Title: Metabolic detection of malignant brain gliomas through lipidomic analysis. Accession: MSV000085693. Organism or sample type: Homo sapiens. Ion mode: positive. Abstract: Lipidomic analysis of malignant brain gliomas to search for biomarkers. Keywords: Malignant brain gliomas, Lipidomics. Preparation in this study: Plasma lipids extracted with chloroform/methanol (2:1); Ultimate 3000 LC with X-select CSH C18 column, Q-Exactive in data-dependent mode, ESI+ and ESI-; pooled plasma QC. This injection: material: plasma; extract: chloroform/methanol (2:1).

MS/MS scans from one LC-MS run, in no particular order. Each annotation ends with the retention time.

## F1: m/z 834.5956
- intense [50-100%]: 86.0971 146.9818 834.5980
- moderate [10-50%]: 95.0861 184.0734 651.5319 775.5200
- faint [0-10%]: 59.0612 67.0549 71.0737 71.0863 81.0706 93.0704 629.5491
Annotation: Composition C46H86NNaO8P+; not identified further. Class: Glycerophospholipids. Retention 9.5 min.
Peak assignments: 67.0549 = C5H7+ | 71.0863 = C5H11+ | 81.0706 = C6H9+ | 86.0971 = C5H12N+ | 93.0704 = C7H9+ | 95.0861 = C7H11+ | 146.9818 = C2H5NaO4P+ | 834.5980 = C46H86NNaO8P+ precursor

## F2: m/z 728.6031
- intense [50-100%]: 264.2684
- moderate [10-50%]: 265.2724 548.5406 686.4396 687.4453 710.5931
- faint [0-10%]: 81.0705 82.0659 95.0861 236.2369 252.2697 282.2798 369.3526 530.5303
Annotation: [M+H]+ of HexCer 18:1;O2/18:0, C42H81NO8 (rule-based lipid annotation). Retention 9.2 min.
Peak assignments: 81.0705 = C6H9+ | 82.0659 = C5H8N+ | 95.0861 = C7H11+ | 236.2369 = C16H30N+ | 252.2697 = C17H34N+ | 264.2684 = C18H34N+ | 282.2798 = C18H36NO+ | 369.3526 = C27H45+ | 530.5303 = C36H68NO+ | 548.5406 = C36H70NO2+ | 710.5931 = C42H80NO7+ (loss of H2O)

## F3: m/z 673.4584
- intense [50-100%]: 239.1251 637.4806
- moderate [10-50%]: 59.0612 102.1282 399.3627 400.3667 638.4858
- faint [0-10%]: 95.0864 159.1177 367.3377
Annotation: C35H61ClF3N6O+ fits the precursor and fragments; [M+H]+ of C35H60ClF3N6O. Structure not assigned. Retention 9.7 min.
Peak assignments: 59.0612 = C2H7N2+ | 95.0864 = C7H11+ | 102.1282 = C6H16N+ | 637.4806 = C35H60F3N6O+ (loss of HCl)

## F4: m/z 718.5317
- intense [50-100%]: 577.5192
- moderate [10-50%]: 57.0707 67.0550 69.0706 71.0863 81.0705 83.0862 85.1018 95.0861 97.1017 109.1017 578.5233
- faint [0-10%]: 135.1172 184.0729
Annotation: The ion is best explained as C39H77NO8P+. Retention 9.1 min.
Peak assignments: 57.0707 = C4H9+ | 67.0550 = C5H7+ | 69.0706 = C5H9+ | 71.0863 = C5H11+ | 81.0705 = C6H9+ | 83.0862 = C6H11+ | 85.1018 = C6H13+ | 95.0861 = C7H11+ | 97.1017 = C7H13+ | 109.1017 = C8H13+ | 135.1172 = C10H15+ | 577.5192 = C37H69O4+

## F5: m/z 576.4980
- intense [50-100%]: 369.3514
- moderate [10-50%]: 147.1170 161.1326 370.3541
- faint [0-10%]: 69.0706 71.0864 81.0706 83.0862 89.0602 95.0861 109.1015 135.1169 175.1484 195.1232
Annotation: Likely formula C36H62O4 ([M+NH4]+, ion C36H66NO4+). Class: Steroids and steroid derivatives. Retention 9.4 min.
Candidates for C36H62O4 [M+NH4]+, with the chance of each: CC(C)CCCC(C)C1CCC2C3CC=C4CC(OC(=O)OCCCCCCCCO)CCC4(C)C3CCC12C: 0.06 | CC(C)CCCC(C)C1CCC2C3CC=C4CC(OCCCC(=O)OC(C)(C)CCO)CCC4(C)C3CCC12C: 0.03 | CCCCOCCOCCC(=O)OC1CCC2(C)C(=CCC3C2CCC2(C)C(C(C)CCCC(C)C)CCC32)C1 (in silico): 0.03 | something else: 0.88
Peak assignments: 69.0706 = C5H9+ | 71.0864 = C5H11+ | 81.0706 = C6H9+ | 83.0862 = C6H11+ | 95.0861 = C7H11+ | 109.1015 = C8H13+ | 135.1169 = C10H15+ | 147.1170 = C11H15+ | 161.1326 = C12H17+ | 175.1484 = C13H19+ | 369.3514 = C27H45+

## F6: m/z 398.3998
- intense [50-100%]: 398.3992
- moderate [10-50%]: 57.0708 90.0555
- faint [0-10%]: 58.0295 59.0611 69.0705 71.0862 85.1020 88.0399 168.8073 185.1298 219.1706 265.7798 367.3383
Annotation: Likely formula C25H51NO2 ([M+H]+, ion C25H52NO2+). Retention 9.8 min.
Peak assignments: 57.0708 = C4H9+ | 58.0295 = C2H4NO+ | 69.0705 = C5H9+ | 71.0862 = C5H11+ | 85.1020 = C6H13+ | 88.0399 = C3H6NO2+ | 90.0555 = C3H8NO2+ | 398.3992 = C25H52NO2+ precursor

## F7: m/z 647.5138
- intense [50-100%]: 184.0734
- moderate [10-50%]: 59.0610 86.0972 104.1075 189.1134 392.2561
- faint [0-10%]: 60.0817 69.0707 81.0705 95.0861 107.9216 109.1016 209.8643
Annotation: Lipid: SM 30:1;O2 (C35H71N2O6P, [M+H]+). Retention 9.8 min.
Peak assignments: 59.0610 = C2H7N2+ | 60.0817 = C3H10N+ | 69.0707 = C5H9+ | 81.0705 = C6H9+ | 86.0972 = C5H12N+ | 95.0861 = C7H11+ | 104.1075 = C5H14NO+ | 109.1016 = C8H13+ | 392.2561 = C19H39NO5P+
